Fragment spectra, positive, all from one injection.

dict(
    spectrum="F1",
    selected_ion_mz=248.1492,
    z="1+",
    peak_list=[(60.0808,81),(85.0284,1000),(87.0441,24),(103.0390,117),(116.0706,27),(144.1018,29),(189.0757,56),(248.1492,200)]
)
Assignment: C11H21NO5, seen as [M+H]+: CAR 4:0;O. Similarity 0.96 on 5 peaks. Eluted at 105 s. Energy setting: 35.
Assigned peaks: 60.0808 C3H10N+; 85.0284 C4H5O2+; 103.0390 C4H7O3+; 144.1018 C7H14NO2+; 189.0757 C8H13O5+ (loss of C3H9N); 248.1492 precursor

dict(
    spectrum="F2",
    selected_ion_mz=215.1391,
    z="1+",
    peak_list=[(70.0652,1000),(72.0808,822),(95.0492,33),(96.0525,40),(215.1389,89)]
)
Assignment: C10H19N2O3+; most likely C10H18N2O3 as [M+H]+. No structure assigned. Eluted at 130 s. Energy setting: 35.
Assigned peaks: 70.0652 C4H8N+; 72.0808 C4H10N+; 215.1389 precursor

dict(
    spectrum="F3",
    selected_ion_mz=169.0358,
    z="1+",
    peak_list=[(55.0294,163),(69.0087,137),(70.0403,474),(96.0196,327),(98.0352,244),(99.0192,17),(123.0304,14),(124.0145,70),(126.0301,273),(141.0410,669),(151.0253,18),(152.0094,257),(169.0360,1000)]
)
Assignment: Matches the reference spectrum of Uric acid. Formula C5H4N4O3, ion [M+H]+, structure O=c1[nH]c(=O)c2[nH]c(=O)[nH]c2[nH]1. Eluted at 113 s. Energy setting: 35.
Assigned peaks: 55.0294 C2H3N2+; 69.0087 C2HN2O+; 96.0196 C3H2N3O+ (loss of C2H3NO2); 98.0352 C3H4N3O+ (loss of C2HNO2); 99.0192 C3H3N2O2+ (loss of C2H2N2O); 123.0304 C4H3N4O+ (loss of CH2O2); 124.0145 C4H2N3O2+ (loss of CH3NO); 126.0301 C4H4N3O2+ (loss of HNCO); 141.0410 C4H5N4O2+ (loss of CO); 151.0253 C5H3N4O2+ (loss of H2O); 169.0360 precursor

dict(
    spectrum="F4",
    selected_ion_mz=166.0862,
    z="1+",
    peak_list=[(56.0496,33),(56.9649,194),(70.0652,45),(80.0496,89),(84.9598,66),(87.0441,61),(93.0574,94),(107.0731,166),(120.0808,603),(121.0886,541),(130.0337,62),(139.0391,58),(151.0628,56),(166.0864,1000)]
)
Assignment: C9H12NO2+; most likely C9H11NO2 as [M+H]+. No structure assigned. Eluted at 94 s. Energy setting: 35.
Candidates for C9H11NO2 [M+H]+, with the chance of each: 2-methyl-2-pyridin-3-ylpropanoic acid, CC(C)(C(=O)O)c1cccnc1, p=0.20; 2-methyl-2-pyridin-4-ylpropanoic acid, CC(C)(C(=O)O)c1ccncc1, p=0.06; 2-pyridin-4-ylpropan-2-yl formate, CC(C)(OC=O)c1ccncc1, p=0.04; not listed, p=0.70
Assigned peaks: 56.0496 C3H6N+; 70.0652 C4H8N+ (loss of C5H4O2); 80.0496 C5H6N+ (loss of C4H6O2); 87.0441 C4H7O2+ (loss of C5H5N); 93.0574 C6H7N+•; 107.0731 C7H9N+•; 120.0808 C8H10N+ (loss of CH2O2); 121.0886 C8H11N+•; 166.0864 precursor

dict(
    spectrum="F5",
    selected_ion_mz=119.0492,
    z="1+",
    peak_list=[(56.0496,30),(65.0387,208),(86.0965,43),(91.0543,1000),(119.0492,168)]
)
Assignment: Composition C8H7O+; not identified further. Possibly formed in the source. Eluted at 133 s. Energy setting: 35.
Assigned peaks: 65.0387 C5H5+ (loss of C3H2O); 91.0543 C7H7+ (loss of CO); 119.0492 precursor

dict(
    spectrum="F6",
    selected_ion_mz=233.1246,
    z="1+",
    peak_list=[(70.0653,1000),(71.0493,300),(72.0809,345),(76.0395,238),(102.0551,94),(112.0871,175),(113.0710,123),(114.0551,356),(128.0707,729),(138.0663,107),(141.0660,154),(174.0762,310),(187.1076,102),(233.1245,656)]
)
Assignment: C8H17N4O4+; most likely C8H16N4O4 as [M+H]+. No structure assigned. Eluted at 140 s. Energy setting: 35.
Candidates for C8H16N4O4 [M+H]+, with the chance of each: COC(=O)NC(CCCN=C(N)N)C(=O)O, p=0.39; not listed, p=0.61
Assigned peaks: 70.0653 C4H8N+; 71.0493 C4H7O+; 72.0809 C4H10N+; 76.0395 C2H6NO2+; 102.0551 C4H8NO2+; 112.0871 C5H10N3+; 113.0710 C5H9N2O+; 114.0551 C5H8NO2+; 128.0707 C6H10NO2+; 138.0663 C6H8N3O+ (loss of C2H9NO3); 141.0660 C6H9N2O2+ (loss of C2H8N2O2); 174.0762 C7H12NO4+ (loss of CH5N3); 233.1245 precursor

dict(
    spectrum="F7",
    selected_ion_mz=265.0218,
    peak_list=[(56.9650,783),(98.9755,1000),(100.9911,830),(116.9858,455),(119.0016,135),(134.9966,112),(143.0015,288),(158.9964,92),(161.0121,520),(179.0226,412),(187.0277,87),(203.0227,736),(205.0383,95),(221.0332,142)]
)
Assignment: Not annotated. Eluted at 121 s. Energy setting: 35.

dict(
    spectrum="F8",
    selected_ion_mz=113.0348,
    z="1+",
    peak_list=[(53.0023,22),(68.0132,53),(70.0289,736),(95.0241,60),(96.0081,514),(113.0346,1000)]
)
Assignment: Composition C4H5N2O2+; not identified further. Eluted at 141 s. Energy setting: 35.
Assigned peaks: 68.0132 C3H2NO+ (loss of CH3NO); 70.0289 C3H4NO+ (loss of HNCO); 95.0241 C4H3N2O+ (loss of H2O); 96.0081 C4H2NO2+ (loss of NH3); 113.0346 precursor

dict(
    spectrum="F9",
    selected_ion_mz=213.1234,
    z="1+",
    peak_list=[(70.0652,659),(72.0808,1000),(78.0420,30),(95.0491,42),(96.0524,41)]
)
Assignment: C10H17N2O3+; most likely C10H16N2O3 as [M+H]+. No structure assigned. Eluted at 127 s. Energy setting: 35.
Assigned peaks: 70.0652 C4H8N+; 72.0808 C4H10N+; 95.0491 C6H7O+

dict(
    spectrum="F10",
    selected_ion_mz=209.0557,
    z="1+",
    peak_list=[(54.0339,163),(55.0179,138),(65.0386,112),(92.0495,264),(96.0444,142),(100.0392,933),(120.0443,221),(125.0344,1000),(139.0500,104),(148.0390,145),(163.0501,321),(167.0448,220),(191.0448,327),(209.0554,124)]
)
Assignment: Composition C9H9N2O4+; not identified further. Eluted at 87 s. Energy setting: 35.
Assigned peaks: 54.0339 C3H4N+; 55.0179 C3H3O+; 65.0386 C5H5+; 92.0495 C6H6N+; 96.0444 C5H6NO+; 100.0392 C4H6NO2+; 120.0443 C7H6NO+ (loss of C2H3NO3); 125.0344 C5H5N2O2+ (loss of C4H4O2); 139.0500 C6H7N2O2+ (loss of C3H2O2); 148.0390 C8H6NO2+ (loss of CH3NO2); 163.0501 C8H7N2O2+ (loss of CH2O2); 167.0448 C7H7N2O3+ (loss of C2H2O); 191.0448 C9H7N2O3+ (loss of H2O); 209.0554 precursor

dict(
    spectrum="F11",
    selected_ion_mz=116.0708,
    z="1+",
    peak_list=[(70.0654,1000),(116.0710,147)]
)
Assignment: Composition C5H10NO2+; not identified further. Likely class: Carboxylic acids and derivatives. Eluted at 118 s. Energy setting: 35.
Assigned peaks: 70.0654 C4H8N+ (loss of CH2O2); 116.0710 precursor

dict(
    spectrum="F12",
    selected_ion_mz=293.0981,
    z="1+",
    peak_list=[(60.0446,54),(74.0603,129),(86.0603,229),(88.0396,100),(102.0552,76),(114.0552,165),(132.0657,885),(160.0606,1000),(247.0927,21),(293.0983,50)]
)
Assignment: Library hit: EDTA; C10H16N2O8; [M+H]+; O=C(O)CN(CCN(CC(=O)O)CC(=O)O)CC(=O)O. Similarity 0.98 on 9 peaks. Eluted at 131 s. Energy setting: 35.
Assigned peaks: 60.0446 C2H6NO+; 74.0603 C3H8NO+; 86.0603 C4H8NO+; 88.0396 C3H6NO2+; 102.0552 C4H8NO2+; 114.0552 C5H8NO2+; 132.0657 C5H10NO3+; 160.0606 C6H10NO4+; 247.0927 C9H15N2O6+ (loss of CH2O2); 293.0983 precursor

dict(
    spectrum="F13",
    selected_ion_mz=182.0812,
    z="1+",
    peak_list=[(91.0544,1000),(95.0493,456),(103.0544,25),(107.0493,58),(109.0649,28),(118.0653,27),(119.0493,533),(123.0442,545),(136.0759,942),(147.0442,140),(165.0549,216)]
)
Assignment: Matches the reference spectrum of Tyrosine. Formula C9H11NO3, ion [M+H]+, structure NC(Cc1ccc(O)cc1)C(=O)O. Eluted at 131 s. Energy setting: 35.
Assigned peaks: 91.0544 C7H7+ benzyl/tropylium; 95.0493 C6H7O+ (loss of C3H5NO2); 103.0544 C8H7+ (loss of CH5NO3); 107.0493 C7H7O+ hydroxybenzyl; 109.0649 C7H9O+ (loss of C2H3NO2); 118.0653 C8H8N+ (loss of CH2O2 + H2O); 119.0493 C8H7O+ (loss of CH5NO2); 123.0442 C7H7O2+ (loss of C2H5NO); 136.0759 C8H10NO+ tyrosine immonium; 147.0442 C9H7O2+ (loss of H2O + NH3); 165.0549 C9H9O3+ (loss of NH3)

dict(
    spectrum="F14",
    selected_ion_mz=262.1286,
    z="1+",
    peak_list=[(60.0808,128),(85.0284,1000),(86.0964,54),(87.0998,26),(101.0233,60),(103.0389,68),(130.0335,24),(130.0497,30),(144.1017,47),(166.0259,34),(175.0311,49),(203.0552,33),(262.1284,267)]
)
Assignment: Fragments are those of a acylcarnitine. Mass fits CAR 4:1;O2, C11H19NO6, as [M+H]+. The places of the oxygens and of any double bond are not determined. Eluted at 109 s. Energy setting: 35.
Assigned peaks: 60.0808 C3H10N+; 85.0284 C4H5O2+; 86.0964 C5H12N+; 101.0233 C4H5O3+; 103.0389 C4H7O3+; 144.1017 C7H14NO2+; 262.1284 precursor

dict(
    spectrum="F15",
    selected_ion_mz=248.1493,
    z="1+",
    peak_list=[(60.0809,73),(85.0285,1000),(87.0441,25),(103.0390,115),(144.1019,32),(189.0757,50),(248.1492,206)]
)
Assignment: Lipid CAR 4:0;O (C11H21NO5, [M+H]+), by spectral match. Only the carbons, unsaturation and extra oxygens of the chain are known. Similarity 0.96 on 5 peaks. Eluted at 126 s. Energy setting: 35.
Assigned peaks: 60.0809 C3H10N+; 85.0285 C4H5O2+; 103.0390 C4H7O3+; 144.1019 C7H14NO2+; 189.0757 C8H13O5+ (loss of C3H9N); 248.1492 precursor

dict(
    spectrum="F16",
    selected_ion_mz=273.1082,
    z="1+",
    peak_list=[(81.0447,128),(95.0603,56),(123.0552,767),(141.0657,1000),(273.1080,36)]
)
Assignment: C11H17N2O6+; most likely C11H16N2O6 as [M+H]+. No structure assigned. Eluted at 99 s. Energy setting: 35.
Candidates for C11H16N2O6 [M+H]+, with the chance of each: O=C(O)CCc1cn(C2OC(CO)C(O)C2O)cn1 (in silico), p=0.18; not listed, p=0.82
Assigned peaks: 81.0447 C4H5N2+; 95.0603 C5H7N2+; 123.0552 C6H7N2O+; 141.0657 C6H9N2O2+; 273.1080 precursor

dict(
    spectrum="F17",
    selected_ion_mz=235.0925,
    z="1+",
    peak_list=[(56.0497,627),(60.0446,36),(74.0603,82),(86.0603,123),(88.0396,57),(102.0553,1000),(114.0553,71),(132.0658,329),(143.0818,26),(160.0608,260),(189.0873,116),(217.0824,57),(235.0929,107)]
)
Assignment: Composition C8H15N2O6+; not identified further. Likely class: Carboxylic acids and derivatives. Eluted at 132 s. Energy setting: 35.
Assigned peaks: 56.0497 C3H6N+; 74.0603 C3H8NO+; 86.0603 C4H8NO+; 88.0396 C3H6NO2+; 102.0553 C4H8NO2+; 114.0553 C5H8NO2+; 132.0658 C5H10NO3+; 160.0608 C6H10NO4+ (loss of C2H5NO2); 189.0873 C7H13N2O4+ (loss of CH2O2); 217.0824 C8H13N2O5+ (loss of H2O); 235.0929 precursor

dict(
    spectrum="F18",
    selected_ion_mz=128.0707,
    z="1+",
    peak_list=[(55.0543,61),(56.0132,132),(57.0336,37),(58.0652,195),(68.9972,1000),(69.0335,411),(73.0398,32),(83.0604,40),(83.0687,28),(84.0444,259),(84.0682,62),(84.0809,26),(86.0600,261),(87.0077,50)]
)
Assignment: Composition C6H10NO2+; not identified further. Possibly formed in the source. Eluted at 143 s. Energy setting: 35.
Assigned peaks: 55.0543 C4H7+ (loss of C2H3NO2); 56.0132 C2H2NO+ (loss of C4H8O); 58.0652 C3H8N+ (loss of C3H2O2); 68.9972 C3HO2+ (loss of C3H9N); 69.0335 C4H5O+ (loss of C2H5NO); 84.0444 C4H6NO+ (loss of C2H4O); 86.0600 C4H8NO+ (loss of C2H2O)

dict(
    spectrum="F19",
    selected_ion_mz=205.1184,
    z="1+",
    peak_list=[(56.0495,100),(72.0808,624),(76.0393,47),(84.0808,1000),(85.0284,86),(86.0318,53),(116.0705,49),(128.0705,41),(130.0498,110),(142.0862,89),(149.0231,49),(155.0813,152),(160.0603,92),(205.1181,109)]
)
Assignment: Composition C8H17N2O4+; not identified further. Likely class: Carboxylic acids and derivatives. Eluted at 98 s. Energy setting: 35.
Assigned peaks: 56.0495 C3H6N+; 72.0808 C4H10N+; 76.0393 C2H6NO2+; 84.0808 C5H10N+; 85.0284 C4H5O2+; 116.0705 C5H10NO2+ (loss of C3H7NO2); 128.0705 C6H10NO2+ (loss of C2H7NO2); 130.0498 C5H8NO3+ (loss of C3H9NO); 142.0862 C7H12NO2+ (loss of CH5NO2); 155.0813 C7H11N2O2+ (loss of CH6O2); 160.0603 C6H10NO4+ (loss of C2H7N); 205.1181 precursor

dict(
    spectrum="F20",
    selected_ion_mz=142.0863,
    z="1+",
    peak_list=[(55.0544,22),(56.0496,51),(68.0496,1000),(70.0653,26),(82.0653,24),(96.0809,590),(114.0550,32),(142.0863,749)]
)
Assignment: Composition C7H12NO2+; not identified further. Eluted at 94 s. Energy setting: 35.
Assigned peaks: 56.0496 C3H6N+ (loss of C4H6O2); 68.0496 C4H6N+ (loss of C3H6O2); 96.0809 C6H10N+ (loss of CH2O2); 142.0863 precursor

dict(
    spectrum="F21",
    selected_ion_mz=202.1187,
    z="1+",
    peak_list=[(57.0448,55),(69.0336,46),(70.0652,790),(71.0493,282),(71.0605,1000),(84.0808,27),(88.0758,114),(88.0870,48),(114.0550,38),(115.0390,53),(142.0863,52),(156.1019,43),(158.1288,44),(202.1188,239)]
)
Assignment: [M+H]+ of C8H15N3O3. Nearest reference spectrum 2-Oxo-5-(3,3-dimethylguanidine-1-yl)pentanoic acid, OC(=O)C(=O)CCCNC(=N)N(C)C; the fit is partial, so an isomer is as likely. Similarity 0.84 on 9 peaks. Eluted at 139 s. Energy setting: 35.
Assigned peaks: 69.0336 C4H5O+; 70.0652 C4H8N+; 71.0605 C3H7N2+; 88.0870 C3H10N3+; 114.0550 C5H8NO2+ (loss of C3H8N2O); 115.0390 C5H7O3+ (loss of C3H9N3); 158.1288 C7H16N3O+ (loss of CO2); 202.1188 precursor

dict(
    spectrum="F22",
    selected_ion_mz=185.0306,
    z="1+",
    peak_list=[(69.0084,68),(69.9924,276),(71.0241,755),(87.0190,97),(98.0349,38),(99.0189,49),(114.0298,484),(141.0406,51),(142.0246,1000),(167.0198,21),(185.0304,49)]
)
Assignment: C5H5N4O4+; most likely C5H4N4O4 as [M+H]+. No structure assigned. Eluted at 111 s. Energy setting: 35.
Candidates for C5H4N4O4 [M+H]+, with the chance of each: 5-Hydroxyisourate, O=C1N=C(O)C2(O)NC(O)=NC2=N1, p=0.36; 1,3,6,8-Tetraazaspiro[4.4]nonane-2,4,7,9-tetrone, O=C1NC(=O)C2(N1)NC(=O)NC2=O, p=0.22; 4-hydroxy-3,9-dihydropurine-2,6,8-trione, O=C1N=C2C(=O)NC(=O)NC2(O)N1, p=0.10; O=C1NC(=O)C23NC(=O)NC2(N1)O3, p=0.07; 8,8-dihydroxy-3H-purine-2,6-dione, O=c1[nH]c(=O)c2c([nH]1)=NC(O)(O)N=2, p=0.07; not listed, p=0.18
Assigned peaks: 69.0084 C2HN2O+; 69.9924 C2NO2+; 71.0241 C2H3N2O+; 87.0190 C2H3N2O2+ (loss of C3H2N2O2); 99.0189 C3H3N2O2+ (loss of C2H2N2O2); 114.0298 C3H4N3O2+ (loss of C2HNO2); 141.0406 C4H5N4O2+ (loss of CO2); 142.0246 C4H4N3O3+ (loss of HNCO); 185.0304 precursor

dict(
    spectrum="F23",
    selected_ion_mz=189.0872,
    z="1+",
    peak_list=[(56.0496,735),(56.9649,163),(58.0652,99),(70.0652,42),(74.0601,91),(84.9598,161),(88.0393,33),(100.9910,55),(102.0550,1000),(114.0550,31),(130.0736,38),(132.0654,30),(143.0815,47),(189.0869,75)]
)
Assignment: Composition C7H13N2O4+; not identified further. Likely class: Carboxylic acids and derivatives. Possibly formed in the source. Eluted at 119 s. Energy setting: 35.
Assigned peaks: 56.0496 C3H6N+; 58.0652 C3H8N+; 70.0652 C4H8N+; 74.0601 C3H8NO+; 102.0550 C4H8NO2+ (loss of C3H5NO2); 143.0815 C6H11N2O2+ (loss of CH2O2); 189.0869 precursor

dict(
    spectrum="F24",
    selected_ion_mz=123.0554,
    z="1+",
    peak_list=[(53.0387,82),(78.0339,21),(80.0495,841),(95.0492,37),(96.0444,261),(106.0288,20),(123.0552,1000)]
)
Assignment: Level 2: Nicotinamide | C6H6N2O | [M+H]+ | NC(=O)c1cccnc1. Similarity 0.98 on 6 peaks. Eluted at 93 s. Energy setting: 35.
Assigned peaks: 53.0387 C4H5+ (loss of C2H2N2O); 78.0339 C5H4N+ (loss of CH3NO); 80.0495 C5H6N+ (loss of HNCO); 96.0444 C5H6NO+ (loss of HCN); 106.0288 C6H4NO+ (loss of NH3); 123.0552 precursor

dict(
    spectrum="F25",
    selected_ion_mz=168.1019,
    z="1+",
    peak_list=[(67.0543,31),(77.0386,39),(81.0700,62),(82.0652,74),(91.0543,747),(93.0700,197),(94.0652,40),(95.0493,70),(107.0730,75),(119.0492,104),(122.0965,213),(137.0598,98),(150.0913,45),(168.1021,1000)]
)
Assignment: C9H14NO2+; most likely C9H13NO2 as [M+H]+. No structure assigned. Eluted at 99 s. Energy setting: 35.
Candidates for C9H13NO2 [M+H]+, with the chance of each: Ecgonidine, CN1C2CC=C(C(=O)O)C1CC2, p=0.39; 8-methyl-8-azabicyclo[3.2.1]oct-2-ene-1-carboxylic acid, CN1C2CC=CC1(C(=O)O)CC2, p=0.06; 6-methyl-6-azatricyclo[3.2.1.02,4]octane-7-carboxylic acid, CN1C2CC(C3CC32)C1C(=O)O, p=0.03; not listed, p=0.52
Assigned peaks: 67.0543 C5H7+; 77.0386 C6H5+ (loss of C3H9NO2); 81.0700 C6H9+ (loss of C3H5NO2); 82.0652 C5H8N+ (loss of C4H6O2); 91.0543 C7H7+ (loss of C2H7NO2); 93.0700 C7H9+ (loss of C2H5NO2); 94.0652 C6H8N+ (loss of C3H6O2); 95.0493 C6H7O+ (loss of C3H7NO); 107.0730 C7H9N+•; 119.0492 C8H7O+ (loss of CH7NO); 122.0965 C8H12N+ (loss of CH2O2); 137.0598 C8H9O2+ (loss of CH5N); 150.0913 C9H12NO+ (loss of H2O); 168.1021 precursor

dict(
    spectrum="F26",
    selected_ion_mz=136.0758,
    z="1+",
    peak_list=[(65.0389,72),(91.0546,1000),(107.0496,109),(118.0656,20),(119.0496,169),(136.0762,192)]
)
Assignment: Composition C8H10NO+; not identified further. Likely class: Phenols. Possibly formed in the source. Eluted at 132 s. Energy setting: 35.
Assigned peaks: 65.0389 C5H5+ (loss of C3H5NO); 91.0546 C7H7+ (loss of CH3NO); 107.0496 C7H7O+ (loss of CH3N); 119.0496 C8H7O+ (loss of NH3); 136.0762 precursor

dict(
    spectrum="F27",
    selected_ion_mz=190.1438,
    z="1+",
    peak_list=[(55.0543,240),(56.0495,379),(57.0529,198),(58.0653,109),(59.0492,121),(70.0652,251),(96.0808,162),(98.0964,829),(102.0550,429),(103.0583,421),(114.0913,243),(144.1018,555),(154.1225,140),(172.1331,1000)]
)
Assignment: Composition C9H20NO3+; not identified further. Eluted at 92 s. Energy setting: 35.
Assigned peaks: 55.0543 C4H7+; 56.0495 C3H6N+; 58.0653 C3H8N+; 59.0492 C3H7O+; 70.0652 C4H8N+; 96.0808 C6H10N+ (loss of C3H10O3); 98.0964 C6H12N+ (loss of C3H8O3); 102.0550 C4H8NO2+ (loss of C5H12O); 114.0913 C6H12NO+ (loss of C3H8O2); 144.1018 C7H14NO2+ (loss of C2H6O); 154.1225 C9H16NO+ (loss of 2 H2O); 172.1331 C9H18NO2+ (loss of H2O)

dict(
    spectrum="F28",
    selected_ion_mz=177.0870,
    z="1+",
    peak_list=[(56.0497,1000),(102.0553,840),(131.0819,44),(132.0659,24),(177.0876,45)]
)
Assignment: C6H13N2O4+; most likely C6H12N2O4 as [M+H]+. No structure assigned. Eluted at 103 s. Energy setting: 35.
Candidates for C6H12N2O4 [M+H]+, with the chance of each: Ethylenediaminediacetic acid, O=C(O)CNCCNCC(=O)O, p=0.57; 2-[2-aminoethyl(carboxymethyl)amino]acetic acid, NCCN(CC(=O)O)CC(=O)O, p=0.11; not listed, p=0.32
Assigned peaks: 56.0497 C3H6N+; 102.0553 C4H8NO2+ (loss of C2H5NO2); 131.0819 C5H11N2O2+ (loss of CH2O2); 177.0876 precursor

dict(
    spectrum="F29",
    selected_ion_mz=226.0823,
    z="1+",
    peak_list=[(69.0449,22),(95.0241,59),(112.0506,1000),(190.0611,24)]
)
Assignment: Composition C9H12N3O4+; not identified further. Eluted at 94 s. Energy setting: 35.
Assigned peaks: 95.0241 C4H3N2O+; 112.0506 C4H6N3O+

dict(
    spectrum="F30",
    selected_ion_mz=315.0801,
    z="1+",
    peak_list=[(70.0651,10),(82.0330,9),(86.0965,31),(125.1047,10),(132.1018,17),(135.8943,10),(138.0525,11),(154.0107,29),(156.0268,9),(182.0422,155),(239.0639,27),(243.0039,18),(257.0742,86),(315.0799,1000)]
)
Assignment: [M+Na]+ of C10H16N2O8. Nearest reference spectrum EDTA, O=C(O)CN(CCN(CC(=O)O)CC(=O)O)CC(=O)O; the fit is partial, so an isomer is as likely. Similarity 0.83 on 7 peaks. Eluted at 117 s. Energy setting: 35.
Assigned peaks: 138.0525 C5H9NNaO2+; 154.0107 C4H5NNaO4+; 156.0268 C4H7NNaO4+; 182.0422 C6H9NNaO4+; 239.0639 C8H12N2NaO5+ (loss of C2H4O3); 257.0742 C8H14N2NaO6+ (loss of C2H2O2); 315.0799 precursor

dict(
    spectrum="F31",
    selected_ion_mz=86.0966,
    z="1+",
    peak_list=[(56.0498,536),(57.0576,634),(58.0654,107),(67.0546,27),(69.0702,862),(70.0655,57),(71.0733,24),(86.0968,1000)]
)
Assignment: Composition C5H12N+; not identified further. Eluted at 109 s. Energy setting: 35.
Assigned peaks: 56.0498 C3H6N+ (loss of C2H6); 58.0654 C3H8N+ (loss of C2H4); 69.0702 C5H9+ (loss of NH3); 70.0655 C4H8N+ (loss of CH4); 86.0968 precursor

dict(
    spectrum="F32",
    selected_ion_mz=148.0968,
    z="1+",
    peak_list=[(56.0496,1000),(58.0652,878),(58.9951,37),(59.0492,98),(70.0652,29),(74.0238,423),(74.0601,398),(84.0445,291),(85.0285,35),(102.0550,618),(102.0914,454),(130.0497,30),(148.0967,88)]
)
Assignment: Composition C6H14NO3+; not identified further. Eluted at 94 s. Energy setting: 35.
Assigned peaks: 56.0496 C3H6N+ (loss of C3H8O3); 58.0652 C3H8N+ (loss of C3H6O3); 59.0492 C3H7O+ (loss of C3H7NO2); 74.0238 C2H4NO2+ (loss of C4H10O); 74.0601 C3H8NO+ (loss of C3H6O2); 84.0445 C4H6NO+ (loss of C2H8O2); 102.0550 C4H8NO2+ (loss of C2H6O); 102.0914 C5H12NO+ (loss of CH2O2); 148.0967 precursor

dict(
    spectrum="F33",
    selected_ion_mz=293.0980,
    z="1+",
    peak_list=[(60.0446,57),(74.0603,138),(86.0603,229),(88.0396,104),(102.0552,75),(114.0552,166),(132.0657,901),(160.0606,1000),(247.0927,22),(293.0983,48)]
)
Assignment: C10H16N2O8, seen as [M+H]+. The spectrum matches EDTA, O=C(O)CN(CCN(CC(=O)O)CC(=O)O)CC(=O)O (MSI level 2). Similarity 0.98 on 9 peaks. Eluted at 89 s. Energy setting: 35.
Assigned peaks: 60.0446 C2H6NO+; 74.0603 C3H8NO+; 86.0603 C4H8NO+; 88.0396 C3H6NO2+; 102.0552 C4H8NO2+; 114.0552 C5H8NO2+; 132.0657 C5H10NO3+; 160.0606 C6H10NO4+; 247.0927 C9H15N2O6+ (loss of CH2O2); 293.0983 precursor

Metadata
Acquired on: Thermo Orbitrap ID-X tribrid
Study design: Plasma metabolomics of adult COVID-19 patients to find metabolite changes linked to disease severity (non-severe outpatients versus severe hospitalized patients).
Sample metadata: run type: pooled QC; material: Blood (plasma); chromatography: Reversed phase; Thermo Accucore C18 (100 2.1mm, 2.6um)
Study: Metabolomics of COVID patients
Accession: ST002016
